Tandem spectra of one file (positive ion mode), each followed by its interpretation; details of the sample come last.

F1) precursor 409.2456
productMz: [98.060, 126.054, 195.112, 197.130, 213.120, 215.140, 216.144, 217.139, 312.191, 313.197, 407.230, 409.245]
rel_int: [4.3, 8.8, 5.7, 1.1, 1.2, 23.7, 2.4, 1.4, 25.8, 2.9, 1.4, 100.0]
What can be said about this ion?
Likely formula C20H32N4O5 ([M+H]+, ion C20H33N4O5+). Eluted at 1.5 min.
Peak assignments: 409.245 precursor; 312.191 C15H26N3O4+ (loss of C5H7NO); 215.140 C10H19N2O3+; 213.120 C5H17N4O5+; 197.130 C10H17N2O2+; 195.112 C10H15N2O2+; 126.054 C6H8NO2+; 98.060 C5H8NO+
Structure candidates for C20H32N4O5 [M+H]+, most likely first: CC(C)C(NC(=O)C1CCCN1C(=O)C1CCCN1C(=O)C1CCCN1)C(=O)O (in silico) (23%); other (77%)

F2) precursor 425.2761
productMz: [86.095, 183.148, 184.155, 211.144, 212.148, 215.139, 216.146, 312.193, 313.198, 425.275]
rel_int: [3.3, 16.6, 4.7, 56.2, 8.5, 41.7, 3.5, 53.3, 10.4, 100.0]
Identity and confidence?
Likely formula C21H36N4O5 ([M+H]+, ion C21H37N4O5+). Eluted at 2.4 min.
Peak assignments: 425.275 precursor; 312.193 C15H26N3O4+; 215.139 C10H19N2O3+; 211.144 C11H19N2O2+; 183.148 C10H19N2O+
Structure candidates for C21H36N4O5 [M+H]+, most likely first: CCC(C)C(N)C(=O)N1CCCC1C(=O)N1CCCC1C(=O)NC(C(=O)O)C(C)C (in silico) (12%); CC(C)CC(N)C(=O)N1CCCC1C(=O)N1CCCC1C(=O)NC(C(=O)O)C(C)C (in silico) (8%); other (80%)

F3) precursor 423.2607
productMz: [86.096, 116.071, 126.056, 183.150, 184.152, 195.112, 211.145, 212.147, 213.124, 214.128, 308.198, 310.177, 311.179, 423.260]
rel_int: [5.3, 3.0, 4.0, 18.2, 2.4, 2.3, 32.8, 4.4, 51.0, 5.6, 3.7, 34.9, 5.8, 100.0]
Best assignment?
Likely formula C21H34N4O5 ([M+H]+, ion C21H35N4O5+). Eluted at 1.9 min.
Peak assignments: 423.260 precursor; 310.177 C15H24N3O4+; 308.198 C16H26N3O3+; 213.124 C10H17N2O3+; 211.145 C11H19N2O2+; 195.112 C10H15N2O2+; 183.150 C10H19N2O+; 126.056 C6H8NO2+; 116.071 C5H10NO2+; 86.096 C5H12N+
Structure candidates for C21H34N4O5 [M+H]+, most likely first: CC(C)CC(N)C(=O)N1CCCC1C(=O)N1CCCC1C(=O)N1CCCC1C(=O)O (in silico) (12%); CCC(C)C(N)C(=O)N1CCCC1C(=O)N1CCCC1C(=O)N1CCCC1C(=O)O (in silico) (9%); other (79%)

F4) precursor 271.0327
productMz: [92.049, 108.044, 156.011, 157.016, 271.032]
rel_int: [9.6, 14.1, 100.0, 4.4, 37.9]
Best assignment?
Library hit: sulfamethizole; C9H10N4O2S2; [M+H]+; Cc1nnc(NS(=O)(=O)c2ccc(N)cc2)s1. Eluted at 2.2 min.
Peak assignments: 271.032 precursor; 156.011 C6H6NO2S+ (*S(=O)(=O)c1ccc(N)cc1); 108.044 C6H6NO+; 92.049 C6H6N+ (*c1ccc(N)cc1)

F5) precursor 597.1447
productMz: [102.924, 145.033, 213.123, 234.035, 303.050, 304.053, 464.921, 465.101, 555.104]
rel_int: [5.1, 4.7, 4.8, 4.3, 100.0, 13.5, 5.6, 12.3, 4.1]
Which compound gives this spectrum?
Composition C26H29O16+; not identified further. Class: Flavonoids. Eluted at 2.6 min.
Peak assignments: 465.101 C21H21O12+; 303.050 C15H11O7+

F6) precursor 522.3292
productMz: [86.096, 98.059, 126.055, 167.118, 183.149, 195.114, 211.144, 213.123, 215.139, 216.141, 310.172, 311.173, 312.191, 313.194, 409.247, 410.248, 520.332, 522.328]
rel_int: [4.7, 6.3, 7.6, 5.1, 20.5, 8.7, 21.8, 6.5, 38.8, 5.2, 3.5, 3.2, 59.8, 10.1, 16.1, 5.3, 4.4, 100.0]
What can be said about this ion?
Likely formula C26H43N5O6 ([M+H]+, ion C26H44N5O6+). Eluted at 2.5 min.
Peak assignments: 522.328 precursor; 312.191 C15H26N3O4+; 310.172 C10H24N5O6+; 215.139 C10H19N2O3+; 213.123 C10H17N2O3+; 211.144 C11H19N2O2+; 195.114 C10H15N2O2+; 183.149 C10H19N2O+; 167.118 C9H15N2O+; 126.055 C6H8NO2+; 86.096 C5H12N+
Structure candidates for C26H43N5O6 [M+H]+, most likely first: CCC(C)C(N)C(=O)N1CCCC1C(=O)N1CCCC1C(=O)N1CCCC1C(=O)NC(C(=O)O)C(C)C (in silico) (8%); CC(C)CC(N)C(=O)N1CCCC1C(=O)N1CCCC1C(=O)N1CCCC1C(=O)NC(C(=O)O)C(C)C (in silico) (8%); other (84%)

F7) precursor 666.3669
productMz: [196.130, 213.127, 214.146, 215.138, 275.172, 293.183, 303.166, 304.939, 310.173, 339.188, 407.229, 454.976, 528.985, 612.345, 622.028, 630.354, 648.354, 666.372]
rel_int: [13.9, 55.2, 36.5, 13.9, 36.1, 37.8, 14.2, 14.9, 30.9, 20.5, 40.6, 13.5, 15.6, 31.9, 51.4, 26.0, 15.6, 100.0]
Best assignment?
No annotation. Eluted at 2.4 min.

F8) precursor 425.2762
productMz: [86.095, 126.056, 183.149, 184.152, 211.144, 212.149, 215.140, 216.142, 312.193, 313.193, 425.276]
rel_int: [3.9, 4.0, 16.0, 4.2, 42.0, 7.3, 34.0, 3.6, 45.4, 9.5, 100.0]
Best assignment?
Likely formula C21H36N4O5 ([M+H]+, ion C21H37N4O5+). Class: Polypeptides. Eluted at 2.4 min.
Peak assignments: 425.276 precursor; 313.193 C19H25N2O2+; 312.193 C15H26N3O4+; 215.140 C10H19N2O3+; 211.144 C11H19N2O2+; 183.149 C10H19N2O+; 126.056 C6H8NO2+; 86.095 C5H12N+
Structure candidates for C21H36N4O5 [M+H]+, most likely first: CCC(C)C(N)C(=O)N1CCCC1C(=O)N1CCCC1C(=O)NC(C(=O)O)C(C)C (in silico) (12%); CC(C)CC(N)C(=O)N1CCCC1C(=O)N1CCCC1C(=O)NC(C(=O)O)C(C)C (in silico) (8%); other (80%)

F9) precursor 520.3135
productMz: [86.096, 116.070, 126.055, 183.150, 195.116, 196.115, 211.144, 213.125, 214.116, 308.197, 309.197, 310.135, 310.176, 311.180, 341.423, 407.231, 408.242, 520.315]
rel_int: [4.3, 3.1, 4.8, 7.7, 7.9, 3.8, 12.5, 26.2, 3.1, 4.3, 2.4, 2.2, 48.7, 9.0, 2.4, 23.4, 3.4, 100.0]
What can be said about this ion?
Likely formula C26H41N5O6 ([M+H]+, ion C26H42N5O6+). Class: Polypeptides. Eluted at 2.3 min.
Peak assignments: 520.315 precursor; 408.242 C23H30N5O2+; 310.176 C15H24N3O4+; 309.197 C20H25N2O+; 308.197 C16H26N3O3+; 213.125 C10H17N2O3+; 211.144 C11H19N2O2+; 195.116 C15H15+; 183.150 C10H19N2O+; 126.055 C6H8NO2+; 116.070 C5H10NO2+; 86.096 C5H12N+
Structure candidates for C26H41N5O6 [M+H]+, most likely first: CCC(C)C(N)C(=O)N1CCCC1C(=O)N1CCCC1C(=O)N1CCCC1C(=O)N1CCCC1C(=O)O (in silico) (12%); CC(C)CC(N)C(=O)N1CCCC1C(=O)N1CCCC1C(=O)N1CCCC1C(=O)N1CCCC1C(=O)O (in silico) (8%); other (80%)

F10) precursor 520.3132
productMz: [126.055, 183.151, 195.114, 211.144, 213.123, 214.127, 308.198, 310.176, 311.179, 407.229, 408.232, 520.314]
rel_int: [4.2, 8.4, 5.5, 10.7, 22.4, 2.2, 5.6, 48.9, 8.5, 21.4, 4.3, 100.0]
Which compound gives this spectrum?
Likely formula C26H41N5O6 ([M+H]+, ion C26H42N5O6+). Class: Polypeptides. Eluted at 2.3 min.
Peak assignments: 520.314 precursor; 407.229 C20H31N4O5+; 310.176 C15H24N3O4+; 308.198 C16H26N3O3+; 213.123 C10H17N2O3+; 211.144 C11H19N2O2+; 195.114 C10H15N2O2+; 183.151 C10H19N2O+; 126.055 C6H8NO2+
Structure candidates for C26H41N5O6 [M+H]+, most likely first: CCC(C)C(N)C(=O)N1CCCC1C(=O)N1CCCC1C(=O)N1CCCC1C(=O)N1CCCC1C(=O)O (in silico) (12%); CC(C)CC(N)C(=O)N1CCCC1C(=O)N1CCCC1C(=O)N1CCCC1C(=O)N1CCCC1C(=O)O (in silico) (8%); other (80%)

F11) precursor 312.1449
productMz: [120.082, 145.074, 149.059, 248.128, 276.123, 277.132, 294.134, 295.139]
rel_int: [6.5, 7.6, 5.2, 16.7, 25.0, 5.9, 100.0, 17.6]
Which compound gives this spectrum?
Likely formula C15H21NO6 ([M+H]+, ion C15H22NO6+). Eluted at 0.9 min.
Peak assignments: 294.134 C15H20NO5+ (loss of H2O); 276.123 C15H18NO4+ (loss of 2 H2O); 248.128 C14H18NO3+ (loss of CH2O2 + H2O); 149.059 C9H9O2+; 120.082 C8H10N+
Structure candidates for C15H21NO6 [M+H]+, most likely first: CC1OC(O)(CNC(Cc2ccccc2)C(=O)O)C(O)C1O (in silico) (14%); CC1OC(O)C(NC(Cc2ccccc2)C(=O)O)C(O)C1O (in silico) (3%); other (83%)

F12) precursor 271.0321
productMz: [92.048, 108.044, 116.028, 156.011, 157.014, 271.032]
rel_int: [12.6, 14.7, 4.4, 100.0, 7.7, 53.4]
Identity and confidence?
Neutral formula C9H10N4O2S2 ([M+H]+); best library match sulfamethizole, SMILES Cc1nnc(NS(=O)(=O)c2ccc(N)cc2)s1. Regioisomers cannot be ruled out by MS2. Eluted at 2.2 min.
Peak assignments: 271.032 precursor; 156.011 C6H6NO2S+ (*S(=O)(=O)c1ccc(N)cc1); 116.028 C3H6N3S+; 108.044 C6H6NO+; 92.048 C6H6N+ (*c1ccc(N)cc1)

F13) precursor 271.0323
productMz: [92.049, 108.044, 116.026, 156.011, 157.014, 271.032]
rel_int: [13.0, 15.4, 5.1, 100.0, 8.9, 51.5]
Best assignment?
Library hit: sulfamethizole; C9H10N4O2S2; [M+H]+; Cc1nnc(NS(=O)(=O)c2ccc(N)cc2)s1. Eluted at 2.2 min.
Peak assignments: 271.032 precursor; 156.011 C6H6NO2S+ (*S(=O)(=O)c1ccc(N)cc1); 108.044 C6H6NO+; 92.049 C6H6N+ (*c1ccc(N)cc1)

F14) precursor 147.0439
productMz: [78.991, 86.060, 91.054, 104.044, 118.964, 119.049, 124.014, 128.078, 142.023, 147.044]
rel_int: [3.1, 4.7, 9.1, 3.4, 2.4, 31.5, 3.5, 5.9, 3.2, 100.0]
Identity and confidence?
Composition C9H7O2+; not identified further. Eluted at 2.8 min.
Peak assignments: 147.044 precursor; 119.049 C8H7O+ (loss of CO); 91.054 C7H7+ (loss of C2O2)

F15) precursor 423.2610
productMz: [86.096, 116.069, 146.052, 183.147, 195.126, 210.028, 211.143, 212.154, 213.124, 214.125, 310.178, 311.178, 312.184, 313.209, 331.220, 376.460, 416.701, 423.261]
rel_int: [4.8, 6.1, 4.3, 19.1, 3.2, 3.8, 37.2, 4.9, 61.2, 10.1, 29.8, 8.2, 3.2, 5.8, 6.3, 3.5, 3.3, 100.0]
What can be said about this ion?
Likely formula C21H34N4O5 ([M+H]+, ion C21H35N4O5+). Class: Polypeptides. Eluted at 1.8 min.
Peak assignments: 423.261 precursor; 331.220 C16H31N2O5+ (loss of C5H4N2); 213.124 C10H17N2O3+; 211.143 C11H19N2O2+; 86.096 C5H12N+
Structure candidates for C21H34N4O5 [M+H]+, most likely first: CC(C)CC(N)C(=O)N1CCCC1C(=O)N1CCCC1C(=O)N1CCCC1C(=O)O (in silico) (10%); CCC(C)C(N)C(=O)N1CCCC1C(=O)N1CCCC1C(=O)N1CCCC1C(=O)O (in silico) (9%); other (81%)

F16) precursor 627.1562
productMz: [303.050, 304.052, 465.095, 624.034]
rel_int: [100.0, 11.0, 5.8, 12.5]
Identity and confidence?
Composition C27H31O17+; not identified further. Eluted at 2.6 min.
Peak assignments: 303.050 C15H11O7+
Structure candidates, most likely first: Delphinidin 3,5-diglucoside, OCC1OC(Oc2cc3c(OC4OC(CO)C(O)C(O)C4O)cc(O)cc3[o+]c2-c2cc(O)c(O)c(O)c2)C(O)C(O)C1O as [M]+ (18%); q-Gal-glu, O=c1c(OC2OC(CO)C(O)C(O)C2O)c(-c2ccc(O)c(O)c2)oc2cc(OC3OC(CO)C(O)C(O)C3O)cc(O)c12 as [M+H]+ (8%); other (74%)

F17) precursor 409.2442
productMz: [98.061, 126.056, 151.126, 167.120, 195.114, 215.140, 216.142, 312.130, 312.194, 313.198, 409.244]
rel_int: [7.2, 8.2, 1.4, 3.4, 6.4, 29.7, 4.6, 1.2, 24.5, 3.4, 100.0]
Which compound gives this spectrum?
Likely formula C20H32N4O5 ([M+H]+, ion C20H33N4O5+). Eluted at 1.6 min.
Peak assignments: 409.244 precursor; 215.140 C10H19N2O3+; 195.114 C10H15N2O2+; 126.056 C6H8NO2+; 98.061 C5H8NO+
Structure candidates for C20H32N4O5 [M+H]+, most likely first: CC(C)C(NC(=O)C1CCCN1C(=O)C1CCCN1C(=O)C1CCCN1)C(=O)O (in silico) (23%); other (77%)

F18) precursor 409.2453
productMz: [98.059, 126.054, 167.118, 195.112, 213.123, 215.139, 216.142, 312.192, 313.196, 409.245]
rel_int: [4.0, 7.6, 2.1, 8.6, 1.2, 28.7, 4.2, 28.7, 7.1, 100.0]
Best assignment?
Likely formula C20H32N4O5 ([M+H]+, ion C20H33N4O5+). Class: Polypeptides. Eluted at 1.6 min.
Peak assignments: 409.245 precursor; 312.192 C15H26N3O4+ (loss of C5H7NO); 215.139 C10H19N2O3+; 213.123 C10H17N2O3+; 195.112 C10H15N2O2+; 167.118 C9H15N2O+; 126.054 C6H8NO2+; 98.059 C5H8NO+
Structure candidates for C20H32N4O5 [M+H]+, most likely first: CC(C)C(NC(=O)C1CCCN1C(=O)C1CCCN1C(=O)C1CCCN1)C(=O)O (in silico) (23%); other (77%)

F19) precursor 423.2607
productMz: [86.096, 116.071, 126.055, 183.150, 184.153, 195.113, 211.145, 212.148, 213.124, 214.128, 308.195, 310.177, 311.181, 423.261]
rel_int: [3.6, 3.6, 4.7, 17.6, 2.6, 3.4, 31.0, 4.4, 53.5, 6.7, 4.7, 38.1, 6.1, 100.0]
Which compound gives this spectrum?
Likely formula C21H34N4O5 ([M+H]+, ion C21H35N4O5+). Eluted at 1.9 min.
Peak assignments: 423.261 precursor; 310.177 C15H24N3O4+; 308.195 C16H26N3O3+; 213.124 C10H17N2O3+; 211.145 C11H19N2O2+; 195.113 C10H15N2O2+; 183.150 C10H19N2O+; 126.055 C6H8NO2+; 116.071 C5H10NO2+; 86.096 C5H12N+
Structure candidates for C21H34N4O5 [M+H]+, most likely first: CC(C)CC(N)C(=O)N1CCCC1C(=O)N1CCCC1C(=O)N1CCCC1C(=O)O (in silico) (12%); CCC(C)C(N)C(=O)N1CCCC1C(=O)N1CCCC1C(=O)N1CCCC1C(=O)O (in silico) (9%); other (79%)

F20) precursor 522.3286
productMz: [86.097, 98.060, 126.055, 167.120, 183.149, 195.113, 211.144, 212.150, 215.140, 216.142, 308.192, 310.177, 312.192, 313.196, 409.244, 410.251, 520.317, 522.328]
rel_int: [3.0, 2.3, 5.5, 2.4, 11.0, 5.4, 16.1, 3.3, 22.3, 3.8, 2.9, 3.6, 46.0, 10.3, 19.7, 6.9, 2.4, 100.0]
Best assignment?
Likely formula C26H43N5O6 ([M+H]+, ion C26H44N5O6+). Eluted at 2.5 min.
Peak assignments: 522.328 precursor; 409.244 C20H33N4O5+; 312.192 C15H26N3O4+; 310.177 C15H24N3O4+; 308.192 C11H26N5O5+; 215.140 C10H19N2O3+; 211.144 C11H19N2O2+; 195.113 C10H15N2O2+; 183.149 C10H19N2O+; 126.055 C6H8NO2+; 98.060 C5H8NO+; 86.097 C5H12N+
Structure candidates for C26H43N5O6 [M+H]+, most likely first: CCC(C)C(N)C(=O)N1CCCC1C(=O)N1CCCC1C(=O)N1CCCC1C(=O)NC(C(=O)O)C(C)C (in silico) (8%); CC(C)CC(N)C(=O)N1CCCC1C(=O)N1CCCC1C(=O)N1CCCC1C(=O)NC(C(=O)O)C(C)C (in silico) (8%); other (84%)

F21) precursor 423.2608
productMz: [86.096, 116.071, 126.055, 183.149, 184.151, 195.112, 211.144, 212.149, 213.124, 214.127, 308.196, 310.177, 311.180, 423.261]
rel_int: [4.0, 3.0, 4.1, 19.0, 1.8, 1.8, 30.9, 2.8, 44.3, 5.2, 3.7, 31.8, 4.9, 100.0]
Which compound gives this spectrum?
Likely formula C21H34N4O5 ([M+H]+, ion C21H35N4O5+). Eluted at 1.9 min.
Peak assignments: 423.261 precursor; 310.177 C15H24N3O4+; 308.196 C16H26N3O3+; 213.124 C10H17N2O3+; 211.144 C11H19N2O2+; 195.112 C10H15N2O2+; 183.149 C10H19N2O+; 126.055 C6H8NO2+; 116.071 C5H10NO2+; 86.096 C5H12N+
Structure candidates for C21H34N4O5 [M+H]+, most likely first: CC(C)CC(N)C(=O)N1CCCC1C(=O)N1CCCC1C(=O)N1CCCC1C(=O)O (in silico) (12%); CCC(C)C(N)C(=O)N1CCCC1C(=O)N1CCCC1C(=O)N1CCCC1C(=O)O (in silico) (9%); other (79%)

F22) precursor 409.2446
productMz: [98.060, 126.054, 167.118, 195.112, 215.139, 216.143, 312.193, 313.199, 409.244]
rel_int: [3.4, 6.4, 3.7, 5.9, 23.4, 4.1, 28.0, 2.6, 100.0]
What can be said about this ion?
Likely formula C20H32N4O5 ([M+H]+, ion C20H33N4O5+). Class: Polypeptides. Eluted at 1.5 min.
Peak assignments: 409.244 precursor; 312.193 C15H26N3O4+ (loss of C5H7NO); 215.139 C10H19N2O3+; 195.112 C10H15N2O2+; 167.118 C9H15N2O+; 98.060 C5H8NO+
Structure candidates for C20H32N4O5 [M+H]+, most likely first: CC(C)C(NC(=O)C1CCCN1C(=O)C1CCCN1C(=O)C1CCCN1)C(=O)O (in silico) (23%); other (77%)

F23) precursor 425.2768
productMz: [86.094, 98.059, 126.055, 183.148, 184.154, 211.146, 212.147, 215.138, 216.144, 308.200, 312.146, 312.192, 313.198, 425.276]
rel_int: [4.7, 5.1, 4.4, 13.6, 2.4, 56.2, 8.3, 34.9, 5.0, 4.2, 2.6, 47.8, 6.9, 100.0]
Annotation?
Likely formula C21H36N4O5 ([M+H]+, ion C21H37N4O5+). Eluted at 2.4 min.
Peak assignments: 425.276 precursor; 312.192 C15H26N3O4+; 215.138 C10H19N2O3+; 211.146 C11H19N2O2+; 183.148 C10H19N2O+; 126.055 C6H8NO2+
Structure candidates for C21H36N4O5 [M+H]+, most likely first: CCC(C)C(N)C(=O)N1CCCC1C(=O)N1CCCC1C(=O)NC(C(=O)O)C(C)C (in silico) (12%); CC(C)CC(N)C(=O)N1CCCC1C(=O)N1CCCC1C(=O)NC(C(=O)O)C(C)C (in silico) (8%); other (80%)

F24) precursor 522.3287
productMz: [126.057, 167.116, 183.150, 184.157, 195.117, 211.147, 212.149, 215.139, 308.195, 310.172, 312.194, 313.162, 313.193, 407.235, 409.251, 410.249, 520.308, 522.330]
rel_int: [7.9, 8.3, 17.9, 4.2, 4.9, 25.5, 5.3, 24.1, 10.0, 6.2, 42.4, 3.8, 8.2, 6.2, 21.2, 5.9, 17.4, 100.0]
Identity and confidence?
Likely formula C26H43N5O6 ([M+H]+, ion C26H44N5O6+). Class: Polypeptides. Eluted at 2.5 min.
Peak assignments: 522.330 precursor; 409.251 C25H33N2O3+; 407.235 C25H31N2O3+; 310.172 C10H24N5O6+; 215.139 C10H19N2O3+; 211.147 C16H19+; 195.117 C15H15+; 183.150 C10H19N2O+
Structure candidates for C26H43N5O6 [M+H]+, most likely first: CCC(C)C(N)C(=O)N1CCCC1C(=O)N1CCCC1C(=O)N1CCCC1C(=O)NC(C(=O)O)C(C)C (in silico) (8%); CC(C)CC(N)C(=O)N1CCCC1C(=O)N1CCCC1C(=O)N1CCCC1C(=O)NC(C(=O)O)C(C)C (in silico) (8%); other (84%)

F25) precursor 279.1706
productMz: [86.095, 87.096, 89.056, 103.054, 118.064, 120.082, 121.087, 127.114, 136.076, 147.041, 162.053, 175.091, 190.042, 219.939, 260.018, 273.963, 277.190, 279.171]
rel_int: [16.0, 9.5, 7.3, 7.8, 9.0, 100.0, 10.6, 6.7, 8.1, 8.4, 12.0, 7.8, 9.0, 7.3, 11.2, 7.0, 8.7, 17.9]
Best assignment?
Likely formula C15H22N2O3 ([M+H]+, ion C15H23N2O3+). Class: Carboxylic acids and derivatives. Eluted at 2.5 min.
Peak assignments: 279.171 precursor; 136.076 C8H10NO+; 120.082 C8H10N+; 118.064 C8H8N+; 103.054 C8H7+
Structure candidates for C15H22N2O3 [M+H]+, most likely first: H-Phe-Leu-OH, CC(C)CC(NC(=O)C(N)Cc1ccccc1)C(=O)O (5%); Phenylalanylisoleucine, CCC(C)C(NC(=O)C(N)Cc1ccccc1)C(=O)O (5%); other (90%)

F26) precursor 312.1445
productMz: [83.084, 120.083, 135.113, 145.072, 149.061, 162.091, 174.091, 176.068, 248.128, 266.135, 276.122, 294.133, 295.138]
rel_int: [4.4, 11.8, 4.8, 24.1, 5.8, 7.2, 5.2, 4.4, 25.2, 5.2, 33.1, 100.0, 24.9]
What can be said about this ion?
Likely formula C15H21NO6 ([M+H]+, ion C15H22NO6+). Eluted at 0.8 min.
Peak assignments: 294.133 C15H20NO5+ (loss of H2O); 276.122 C15H18NO4+ (loss of 2 H2O); 248.128 C14H18NO3+ (loss of CH2O2 + H2O); 174.091 C11H12NO+; 162.091 C10H12NO+
Structure candidates for C15H21NO6 [M+H]+, most likely first: CC1OC(O)(CNC(Cc2ccccc2)C(=O)O)C(O)C1O (in silico) (14%); CC1OC(O)C(NC(Cc2ccccc2)C(=O)O)C(O)C1O (in silico) (3%); other (83%)

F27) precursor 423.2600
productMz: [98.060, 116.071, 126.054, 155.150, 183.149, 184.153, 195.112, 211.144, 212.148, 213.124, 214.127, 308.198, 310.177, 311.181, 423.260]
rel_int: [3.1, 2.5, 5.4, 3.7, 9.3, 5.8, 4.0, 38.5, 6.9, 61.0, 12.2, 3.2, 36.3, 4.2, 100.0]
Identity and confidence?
Likely formula C21H34N4O5 ([M+H]+, ion C21H35N4O5+). Eluted at 1.8 min.
Peak assignments: 423.260 precursor; 310.177 C15H24N3O4+; 213.124 C10H17N2O3+; 211.144 C11H19N2O2+; 195.112 C10H15N2O2+; 183.149 C10H19N2O+; 126.054 C6H8NO2+; 116.071 C5H10NO2+; 98.060 C5H8NO+
Structure candidates for C21H34N4O5 [M+H]+, most likely first: CC(C)CC(N)C(=O)N1CCCC1C(=O)N1CCCC1C(=O)N1CCCC1C(=O)O (in silico) (12%); CCC(C)C(N)C(=O)N1CCCC1C(=O)N1CCCC1C(=O)N1CCCC1C(=O)O (in silico) (9%); other (79%)

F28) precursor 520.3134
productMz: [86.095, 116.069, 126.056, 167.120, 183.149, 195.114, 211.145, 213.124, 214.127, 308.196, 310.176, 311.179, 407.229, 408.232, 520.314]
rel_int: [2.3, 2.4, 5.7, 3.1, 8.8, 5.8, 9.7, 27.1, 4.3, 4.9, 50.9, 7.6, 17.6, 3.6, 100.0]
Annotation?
Likely formula C26H41N5O6 ([M+H]+, ion C26H42N5O6+). Eluted at 2.3 min.
Peak assignments: 520.314 precursor; 407.229 C20H31N4O5+; 310.176 C15H24N3O4+; 308.196 C16H26N3O3+; 213.124 C10H17N2O3+; 211.145 C11H19N2O2+; 195.114 C10H15N2O2+; 183.149 C10H19N2O+; 126.056 C6H8NO2+; 86.095 C5H12N+
Structure candidates for C26H41N5O6 [M+H]+, most likely first: CCC(C)C(N)C(=O)N1CCCC1C(=O)N1CCCC1C(=O)N1CCCC1C(=O)N1CCCC1C(=O)O (in silico) (12%); CC(C)CC(N)C(=O)N1CCCC1C(=O)N1CCCC1C(=O)N1CCCC1C(=O)N1CCCC1C(=O)O (in silico) (8%); other (80%)

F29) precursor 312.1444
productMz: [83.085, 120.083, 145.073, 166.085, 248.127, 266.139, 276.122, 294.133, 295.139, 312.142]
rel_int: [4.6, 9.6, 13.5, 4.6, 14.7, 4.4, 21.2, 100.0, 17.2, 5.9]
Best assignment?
Likely formula C15H21NO6 ([M+H]+, ion C15H22NO6+). Eluted at 0.8 min.
Peak assignments: 312.142 precursor; 294.133 C15H20NO5+ (loss of H2O); 276.122 C15H18NO4+ (loss of 2 H2O); 266.139 C14H20NO4+ (loss of CH2O2); 248.127 C14H18NO3+ (loss of CH2O2 + H2O); 83.085 C6H11+

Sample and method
Organism or sample type: Homo sapiens
MS platform: impact
Run details: method: C18 reverse phase, ESI positive, Maxis Impact HD; material: feces; time: day 12; extract: ethanol-water (9:1); clinical group: healthy
Project: Malawi Legume Study
